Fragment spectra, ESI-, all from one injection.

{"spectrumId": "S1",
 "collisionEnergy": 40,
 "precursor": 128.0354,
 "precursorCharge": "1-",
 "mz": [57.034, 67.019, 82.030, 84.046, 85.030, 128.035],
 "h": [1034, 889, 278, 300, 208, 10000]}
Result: Composition C5H6NO3-; not identified further. Likely class: Carboxylic acids and derivatives. (p = 1.00). Retention 406 s.
Peak assignments: 57.034: C3H5O- (loss of C2HNO2); 67.019: C4H3O- (loss of CH3NO2); 82.030: C4H4NO- (loss of CH2O2); 84.046: C4H6NO- (loss of CO2); 85.030: C4H5O2- (loss of HNCO); 128.035: C5H6NO3- (precursor)

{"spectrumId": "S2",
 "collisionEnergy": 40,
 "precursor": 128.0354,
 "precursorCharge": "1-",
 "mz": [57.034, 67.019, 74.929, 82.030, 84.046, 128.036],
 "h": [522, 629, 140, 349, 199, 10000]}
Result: Composition C5H6NO3-; not identified further. Likely class: Carboxylic acids and derivatives. (p = 1.00). Retention 395 s.
Peak assignments: 57.034: C3H5O- (loss of C2HNO2); 67.019: C4H3O- (loss of CH3NO2); 82.030: C4H4NO- (loss of CH2O2); 84.046: C4H6NO- (loss of CO2); 128.036: C5H6NO3- (precursor)

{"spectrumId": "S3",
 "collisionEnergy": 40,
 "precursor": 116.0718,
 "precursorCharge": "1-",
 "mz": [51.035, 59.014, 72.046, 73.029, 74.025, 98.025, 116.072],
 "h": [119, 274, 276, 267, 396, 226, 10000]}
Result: Composition C5H10NO2-; not identified further. Likely class: Carboxylic acids and derivatives. (p = 1.00). Retention 347 s.
Peak assignments: 59.014: C2H3O2- (loss of C3H7N); 72.046: C3H6NO- (loss of C2H4O); 73.029: C3H5O2- (loss of C2H5N); 74.025: C2H4NO2- (loss of C3H6); 116.072: C5H10NO2- (precursor)

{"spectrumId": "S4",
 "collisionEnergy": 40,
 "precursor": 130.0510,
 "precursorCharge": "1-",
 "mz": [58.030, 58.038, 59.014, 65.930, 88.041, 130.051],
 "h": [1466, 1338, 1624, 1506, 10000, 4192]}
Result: Composition C5H8NO3-; not identified further. (p = 1.00). Retention 412 s.
Peak assignments: 58.030: C2H4NO- (loss of C3H4O2); 59.014: C2H3O2- (loss of C3H5NO); 88.041: C3H6NO2- (loss of C2H2O); 130.051: C5H8NO3- (precursor)

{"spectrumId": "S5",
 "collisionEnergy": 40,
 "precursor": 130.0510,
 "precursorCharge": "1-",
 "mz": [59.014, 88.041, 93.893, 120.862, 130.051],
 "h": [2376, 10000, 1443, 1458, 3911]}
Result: Composition C5H8NO3-; not identified further. (p = 0.96). Retention 389 s.
Peak assignments: 59.014: C2H3O2- (loss of C3H5NO); 88.041: C3H6NO2- (loss of C2H2O); 130.051: C5H8NO3- (precursor)

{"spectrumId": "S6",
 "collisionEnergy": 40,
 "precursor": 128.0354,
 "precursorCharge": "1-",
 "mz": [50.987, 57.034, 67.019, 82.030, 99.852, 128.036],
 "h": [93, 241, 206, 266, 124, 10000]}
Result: Composition C5H6NO3-; not identified further. (p = 1.00). Retention 372 s.
Peak assignments: 57.034: C3H5O- (loss of C2HNO2); 67.019: C4H3O- (loss of CH3NO2); 82.030: C4H4NO- (loss of CH2O2); 128.036: C5H6NO3- (precursor)

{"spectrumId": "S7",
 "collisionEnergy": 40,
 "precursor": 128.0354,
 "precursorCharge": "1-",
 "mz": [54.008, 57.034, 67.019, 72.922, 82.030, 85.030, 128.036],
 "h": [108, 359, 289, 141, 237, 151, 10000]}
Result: Composition C5H6NO3-; not identified further. (p = 1.00). Retention 360 s.
Peak assignments: 57.034: C3H5O- (loss of C2HNO2); 67.019: C4H3O- (loss of CH3NO2); 82.030: C4H4NO- (loss of CH2O2); 85.030: C4H5O2- (loss of HNCO); 128.036: C5H6NO3- (precursor)

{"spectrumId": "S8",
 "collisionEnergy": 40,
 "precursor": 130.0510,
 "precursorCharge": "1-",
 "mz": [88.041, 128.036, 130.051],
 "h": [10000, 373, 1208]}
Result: Composition C5H8NO3-; not identified further. Likely class: Carboxylic acids and derivatives. (p = 1.00). Retention 514 s.
Peak assignments: 88.041: C3H6NO2- (loss of C2H2O); 130.051: C5H8NO3- (precursor)

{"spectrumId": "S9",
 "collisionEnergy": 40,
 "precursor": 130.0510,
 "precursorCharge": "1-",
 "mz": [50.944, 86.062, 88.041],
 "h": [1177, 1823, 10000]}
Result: Composition C5H8NO3-; not identified further. Likely class: Carboxylic acids and derivatives. (p = 1.00). Retention 354 s.
Peak assignments: 86.062: C4H8NO- (loss of CO2); 88.041: C3H6NO2- (loss of C2H2O)

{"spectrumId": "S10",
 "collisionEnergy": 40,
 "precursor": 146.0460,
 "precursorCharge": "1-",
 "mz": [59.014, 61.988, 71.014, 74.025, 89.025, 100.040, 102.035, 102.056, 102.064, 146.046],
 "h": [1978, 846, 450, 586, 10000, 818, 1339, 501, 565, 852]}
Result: Composition C5H8NO4-; not identified further. Likely class: Carboxylic acids and derivatives. (p = 0.99). Retention 455 s.
Peak assignments: 59.014: C2H3O2- (loss of C3H5NO2); 71.014: C3H3O2- (loss of C2H5NO2); 74.025: C2H4NO2- (loss of C3H4O2); 89.025: C3H5O3- (loss of C2H3NO); 100.040: C4H6NO2- (loss of CH2O2); 102.056: C4H8NO2- (loss of CO2); 146.046: C5H8NO4- (precursor)

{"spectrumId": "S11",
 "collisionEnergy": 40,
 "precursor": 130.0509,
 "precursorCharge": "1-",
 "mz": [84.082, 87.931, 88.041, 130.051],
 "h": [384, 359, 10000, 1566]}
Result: Composition C5H8NO3-; not identified further. (p = 1.00). Retention 445 s.
Peak assignments: 88.041: C3H6NO2- (loss of C2H2O); 130.051: C5H8NO3- (precursor)

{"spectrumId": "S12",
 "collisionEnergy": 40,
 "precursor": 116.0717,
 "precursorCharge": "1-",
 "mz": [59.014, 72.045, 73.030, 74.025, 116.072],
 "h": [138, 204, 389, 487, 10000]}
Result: Composition C5H10NO2-; not identified further. Likely class: Carboxylic acids and derivatives. (p = 1.00). Retention 382 s.
Peak assignments: 59.014: C2H3O2- (loss of C3H7N); 72.045: C3H6NO- (loss of C2H4O); 73.030: C3H5O2- (loss of C2H5N); 74.025: C2H4NO2- (loss of C3H6); 116.072: C5H10NO2- (precursor)

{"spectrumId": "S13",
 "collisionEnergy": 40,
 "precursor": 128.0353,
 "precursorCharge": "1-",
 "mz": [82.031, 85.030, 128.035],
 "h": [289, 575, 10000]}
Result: Composition C5H6NO3-; not identified further. Likely class: Carboxylic acids and derivatives. (p = 1.00). Retention 508 s.
Peak assignments: 82.031: C4H4NO- (loss of CH2O2); 85.030: C4H5O2- (loss of HNCO); 128.035: C5H6NO3- (precursor)

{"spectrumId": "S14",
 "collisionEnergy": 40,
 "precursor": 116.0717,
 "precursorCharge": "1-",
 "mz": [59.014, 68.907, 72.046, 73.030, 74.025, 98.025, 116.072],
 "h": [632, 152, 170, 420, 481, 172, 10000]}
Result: Composition C5H10NO2-; not identified further. Likely class: Carboxylic acids and derivatives. (p = 1.00). Retention 416 s.
Peak assignments: 59.014: C2H3O2- (loss of C3H7N); 72.046: C3H6NO- (loss of C2H4O); 73.030: C3H5O2- (loss of C2H5N); 74.025: C2H4NO2- (loss of C3H6); 116.072: C5H10NO2- (precursor)

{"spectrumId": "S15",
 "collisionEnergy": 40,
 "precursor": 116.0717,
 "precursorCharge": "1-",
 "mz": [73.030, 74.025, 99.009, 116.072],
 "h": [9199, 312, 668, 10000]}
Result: Composition C5H10NO2-; not identified further. Likely class: Carboxylic acids and derivatives. (p = 1.00). Retention 518 s.
Peak assignments: 73.030: C3H5O2- (loss of C2H5N); 116.072: C5H10NO2- (precursor)

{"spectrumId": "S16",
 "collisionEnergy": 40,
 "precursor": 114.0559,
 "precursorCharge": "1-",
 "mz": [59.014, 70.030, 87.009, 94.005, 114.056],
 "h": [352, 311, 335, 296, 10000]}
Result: Composition C5H8NO2-; not identified further. (p = 0.98). Retention 454 s.
Peak assignments: 59.014: C2H3O2- (loss of C3H5N); 70.030: C3H4NO- (loss of C2H4O); 114.056: C5H8NO2- (precursor)

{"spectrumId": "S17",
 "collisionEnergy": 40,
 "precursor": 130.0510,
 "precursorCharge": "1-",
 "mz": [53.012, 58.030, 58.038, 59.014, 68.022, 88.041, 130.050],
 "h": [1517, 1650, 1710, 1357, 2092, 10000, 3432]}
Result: Composition C5H8NO3-; not identified further. Likely class: Carboxylic acids and derivatives. (p = 1.00). Retention 400 s.
Peak assignments: 58.030: C2H4NO- (loss of C3H4O2); 59.014: C2H3O2- (loss of C3H5NO); 88.041: C3H6NO2- (loss of C2H2O); 130.050: C5H8NO3- (precursor)

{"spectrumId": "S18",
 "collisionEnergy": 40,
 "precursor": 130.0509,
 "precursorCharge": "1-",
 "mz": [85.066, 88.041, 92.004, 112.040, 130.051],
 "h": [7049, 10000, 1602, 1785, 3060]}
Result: Composition C5H8NO3-; not identified further. (p = 0.96). Retention 377 s.
Peak assignments: 88.041: C3H6NO2- (loss of C2H2O); 112.040: C5H6NO2- (loss of H2O); 130.051: C5H8NO3- (precursor)

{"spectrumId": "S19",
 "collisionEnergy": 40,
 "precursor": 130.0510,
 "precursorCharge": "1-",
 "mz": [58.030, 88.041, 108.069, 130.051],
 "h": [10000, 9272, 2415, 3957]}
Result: Composition C5H8NO3-; not identified further. Likely class: Carboxylic acids and derivatives. (p = 1.00). Retention 457 s.
Peak assignments: 58.030: C2H4NO- (loss of C3H4O2); 88.041: C3H6NO2- (loss of C2H2O); 130.051: C5H8NO3- (precursor)

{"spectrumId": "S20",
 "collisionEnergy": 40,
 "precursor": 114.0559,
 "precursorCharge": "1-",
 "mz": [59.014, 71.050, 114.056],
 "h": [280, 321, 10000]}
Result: Ion C5H8NO2-, likely [M-H]- of C5H9NO2; structure open. (p = 0.90). Retention 443 s.
Peak assignments: 59.014: C2H3O2- (loss of C3H5N); 71.050: C4H7O- (loss of HNCO); 114.056: C5H8NO2- (precursor)

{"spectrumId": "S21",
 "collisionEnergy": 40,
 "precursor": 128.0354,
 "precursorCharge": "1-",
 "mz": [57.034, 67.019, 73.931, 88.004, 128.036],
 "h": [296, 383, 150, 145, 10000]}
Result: Composition C5H6NO3-; not identified further. (p = 0.94). Retention 348 s.
Peak assignments: 57.034: C3H5O- (loss of C2HNO2); 67.019: C4H3O- (loss of CH3NO2); 88.004: C2H2NO3- (loss of C3H4); 128.036: C5H6NO3- (precursor)

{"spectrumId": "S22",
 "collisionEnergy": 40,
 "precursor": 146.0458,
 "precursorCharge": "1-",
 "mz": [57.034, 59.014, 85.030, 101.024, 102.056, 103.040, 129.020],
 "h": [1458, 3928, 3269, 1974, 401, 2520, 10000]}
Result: Composition C5H8NO4-; not identified further. (p = 1.00). Retention 514 s.
Peak assignments: 57.034: C3H5O- (loss of C2H3NO3); 59.014: C2H3O2- (loss of C3H5NO2); 85.030: C4H5O2- (loss of CH3NO2); 101.024: C4H5O3- (loss of CH3NO); 102.056: C4H8NO2- (loss of CO2); 103.040: C4H7O3- (loss of HNCO); 129.020: C5H5O4- (loss of NH3)

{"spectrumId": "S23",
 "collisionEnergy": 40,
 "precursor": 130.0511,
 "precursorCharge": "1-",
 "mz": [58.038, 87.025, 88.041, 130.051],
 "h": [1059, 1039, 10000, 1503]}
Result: Composition C5H8NO3-; not identified further. (p = 0.97). Retention 366 s.
Peak assignments: 88.041: C3H6NO2- (loss of C2H2O); 130.051: C5H8NO3- (precursor)

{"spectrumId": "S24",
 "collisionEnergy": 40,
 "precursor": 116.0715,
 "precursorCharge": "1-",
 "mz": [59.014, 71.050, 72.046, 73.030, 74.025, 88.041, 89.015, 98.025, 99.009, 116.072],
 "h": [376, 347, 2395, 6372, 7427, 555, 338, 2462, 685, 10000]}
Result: Composition C5H10NO2-; not identified further. Likely class: Carboxylic acids and derivatives. (p = 1.00). Retention 450 s.
Peak assignments: 59.014: C2H3O2- (loss of C3H7N); 71.050: C4H7O- (loss of CH3NO); 72.046: C3H6NO- (loss of C2H4O); 73.030: C3H5O2- (loss of C2H5N); 74.025: C2H4NO2- (loss of C3H6); 88.041: C3H6NO2- (loss of C2H4); 116.072: C5H10NO2- (precursor)

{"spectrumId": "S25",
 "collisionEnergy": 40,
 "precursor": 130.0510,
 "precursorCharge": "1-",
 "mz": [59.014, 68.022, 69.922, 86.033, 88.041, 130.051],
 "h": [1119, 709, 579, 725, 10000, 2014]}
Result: Composition C5H8NO3-; not identified further. (p = 1.00). Retention 423 s.
Peak assignments: 59.014: C2H3O2- (loss of C3H5NO); 88.041: C3H6NO2- (loss of C2H2O); 130.051: C5H8NO3- (precursor)

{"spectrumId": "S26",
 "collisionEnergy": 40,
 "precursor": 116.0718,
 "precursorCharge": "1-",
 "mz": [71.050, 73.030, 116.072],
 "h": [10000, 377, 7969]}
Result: Composition C5H10NO2-; not identified further. (p = 1.00). Retention 393 s.
Peak assignments: 71.050: C4H7O- (loss of CH3NO); 116.072: C5H10NO2- (precursor)

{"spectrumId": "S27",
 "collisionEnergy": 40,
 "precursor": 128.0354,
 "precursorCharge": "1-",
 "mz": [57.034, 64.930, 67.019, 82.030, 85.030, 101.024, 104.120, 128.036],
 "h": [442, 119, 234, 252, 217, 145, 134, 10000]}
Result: Composition C5H6NO3-; not identified further. (p = 1.00). Retention 417 s.
Peak assignments: 57.034: C3H5O- (loss of C2HNO2); 67.019: C4H3O- (loss of CH3NO2); 82.030: C4H4NO- (loss of CH2O2); 85.030: C4H5O2- (loss of HNCO); 101.024: C4H5O3- (loss of HCN); 128.036: C5H6NO3- (precursor)

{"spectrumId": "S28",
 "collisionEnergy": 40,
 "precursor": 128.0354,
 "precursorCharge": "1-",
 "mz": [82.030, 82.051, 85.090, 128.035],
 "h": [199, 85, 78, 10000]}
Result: Composition C5H6NO3-; not identified further. (p = 0.92). Retention 429 s.
Peak assignments: 82.030: C4H4NO- (loss of CH2O2); 128.035: C5H6NO3- (precursor)

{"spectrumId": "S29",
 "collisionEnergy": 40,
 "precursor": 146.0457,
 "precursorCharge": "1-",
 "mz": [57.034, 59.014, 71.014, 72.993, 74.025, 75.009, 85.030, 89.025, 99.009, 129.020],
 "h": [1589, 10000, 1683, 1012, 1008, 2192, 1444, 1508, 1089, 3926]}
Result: Composition C5H8NO4-; not identified further. (p = 0.97). Retention 502 s.
Peak assignments: 57.034: C3H5O- (loss of C2H3NO3); 59.014: C2H3O2- (loss of C3H5NO2); 71.014: C3H3O2- (loss of C2H5NO2); 72.993: C2HO3- (loss of C3H7NO); 74.025: C2H4NO2- (loss of C3H4O2); 75.009: C2H3O3- (loss of C3H5NO); 85.030: C4H5O2- (loss of CH3NO2); 89.025: C3H5O3- (loss of C2H3NO); 99.009: C4H3O3- (loss of CH5NO); 129.020: C5H5O4- (loss of NH3)

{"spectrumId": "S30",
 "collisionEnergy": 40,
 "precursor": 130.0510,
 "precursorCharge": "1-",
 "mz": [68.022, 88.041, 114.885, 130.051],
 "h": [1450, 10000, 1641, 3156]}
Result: Composition C5H8NO3-; not identified further. (p = 0.99). Retention 342 s.
Peak assignments: 88.041: C3H6NO2- (loss of C2H2O); 130.051: C5H8NO3- (precursor)

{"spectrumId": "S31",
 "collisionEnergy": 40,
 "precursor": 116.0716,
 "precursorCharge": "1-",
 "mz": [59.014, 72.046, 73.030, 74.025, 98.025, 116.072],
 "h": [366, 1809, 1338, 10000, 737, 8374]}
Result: Composition C5H10NO2-; not identified further. Likely class: Carboxylic acids and derivatives. (p = 1.00). Retention 461 s.
Peak assignments: 72.046: C3H6NO- (loss of C2H4O); 73.030: C3H5O2- (loss of C2H5N); 74.025: C2H4NO2- (loss of C3H6); 116.072: C5H10NO2- (precursor)

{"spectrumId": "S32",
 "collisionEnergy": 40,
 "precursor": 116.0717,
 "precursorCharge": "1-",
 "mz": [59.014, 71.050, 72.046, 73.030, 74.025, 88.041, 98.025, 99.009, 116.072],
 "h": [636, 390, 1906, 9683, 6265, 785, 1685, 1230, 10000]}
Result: Composition C5H10NO2-; not identified further. Likely class: Carboxylic acids and derivatives. (p = 1.00). Retention 438 s.
Peak assignments: 59.014: C2H3O2- (loss of C3H7N); 71.050: C4H7O- (loss of CH3NO); 72.046: C3H6NO- (loss of C2H4O); 73.030: C3H5O2- (loss of C2H5N); 74.025: C2H4NO2- (loss of C3H6); 88.041: C3H6NO2- (loss of C2H4); 116.072: C5H10NO2- (precursor)

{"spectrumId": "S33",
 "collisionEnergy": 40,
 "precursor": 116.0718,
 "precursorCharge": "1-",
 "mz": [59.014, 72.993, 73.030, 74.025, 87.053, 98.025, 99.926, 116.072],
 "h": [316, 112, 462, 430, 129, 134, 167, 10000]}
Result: Composition C5H10NO2-; not identified further. Likely class: Carboxylic acids and derivatives. (p = 1.00). Retention 358 s.
Peak assignments: 59.014: C2H3O2- (loss of C3H7N); 73.030: C3H5O2- (loss of C2H5N); 74.025: C2H4NO2- (loss of C3H6); 116.072: C5H10NO2- (precursor)

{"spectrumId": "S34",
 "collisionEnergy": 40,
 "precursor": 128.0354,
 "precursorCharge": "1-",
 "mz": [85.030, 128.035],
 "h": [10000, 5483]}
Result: Composition C5H6NO3-; not identified further. (p = 0.99). Retention 496 s.
Peak assignments: 85.030: C4H5O2- (loss of HNCO); 128.035: C5H6NO3- (precursor)

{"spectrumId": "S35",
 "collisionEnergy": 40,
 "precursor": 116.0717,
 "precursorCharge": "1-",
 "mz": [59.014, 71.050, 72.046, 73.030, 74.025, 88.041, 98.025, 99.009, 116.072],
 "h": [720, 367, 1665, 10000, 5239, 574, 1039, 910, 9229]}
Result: Composition C5H10NO2-; not identified further. Likely class: Carboxylic acids and derivatives. (p = 1.00). Retention 428 s.
Peak assignments: 59.014: C2H3O2- (loss of C3H7N); 72.046: C3H6NO- (loss of C2H4O); 73.030: C3H5O2- (loss of C2H5N); 74.025: C2H4NO2- (loss of C3H6); 88.041: C3H6NO2- (loss of C2H4); 116.072: C5H10NO2- (precursor)

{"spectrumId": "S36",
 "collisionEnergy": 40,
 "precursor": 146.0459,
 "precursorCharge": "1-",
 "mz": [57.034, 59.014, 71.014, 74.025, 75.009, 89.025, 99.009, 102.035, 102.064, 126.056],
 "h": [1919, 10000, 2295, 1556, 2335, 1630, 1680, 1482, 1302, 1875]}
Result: Composition C5H8NO4-; not identified further. (p = 0.97). Retention 489 s.
Peak assignments: 57.034: C3H5O- (loss of C2H3NO3); 59.014: C2H3O2- (loss of C3H5NO2); 71.014: C3H3O2- (loss of C2H5NO2); 74.025: C2H4NO2- (loss of C3H4O2); 75.009: C2H3O3- (loss of C3H5NO); 89.025: C3H5O3- (loss of C2H3NO); 99.009: C4H3O3- (loss of CH5NO)

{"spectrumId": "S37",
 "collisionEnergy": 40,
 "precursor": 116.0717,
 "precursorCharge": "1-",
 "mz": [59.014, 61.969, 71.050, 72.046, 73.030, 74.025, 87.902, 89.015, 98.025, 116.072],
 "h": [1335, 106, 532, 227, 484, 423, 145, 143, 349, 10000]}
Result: Composition C5H10NO2-; not identified further. Likely class: Carboxylic acids and derivatives. (p = 1.00). Retention 405 s.
Peak assignments: 59.014: C2H3O2- (loss of C3H7N); 71.050: C4H7O- (loss of CH3NO); 72.046: C3H6NO- (loss of C2H4O); 73.030: C3H5O2- (loss of C2H5N); 74.025: C2H4NO2- (loss of C3H6); 116.072: C5H10NO2- (precursor)

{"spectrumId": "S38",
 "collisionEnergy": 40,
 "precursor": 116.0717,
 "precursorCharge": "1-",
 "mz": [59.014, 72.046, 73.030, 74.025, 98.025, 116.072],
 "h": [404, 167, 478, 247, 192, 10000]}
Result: Composition C5H10NO2-; not identified further. Likely class: Carboxylic acids and derivatives. (p = 1.00). Retention 370 s.
Peak assignments: 59.014: C2H3O2- (loss of C3H7N); 72.046: C3H6NO- (loss of C2H4O); 73.030: C3H5O2- (loss of C2H5N); 74.025: C2H4NO2- (loss of C3H6); 116.072: C5H10NO2- (precursor)

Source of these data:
Species: Mus musculus
Mass spectrometer: Thermo Q Exactive Orbitrap
Material: tumor interstitial fluid (pancreatic ductal adenocarcinoma)
Genotype: control (Arg1fl/fl)
Run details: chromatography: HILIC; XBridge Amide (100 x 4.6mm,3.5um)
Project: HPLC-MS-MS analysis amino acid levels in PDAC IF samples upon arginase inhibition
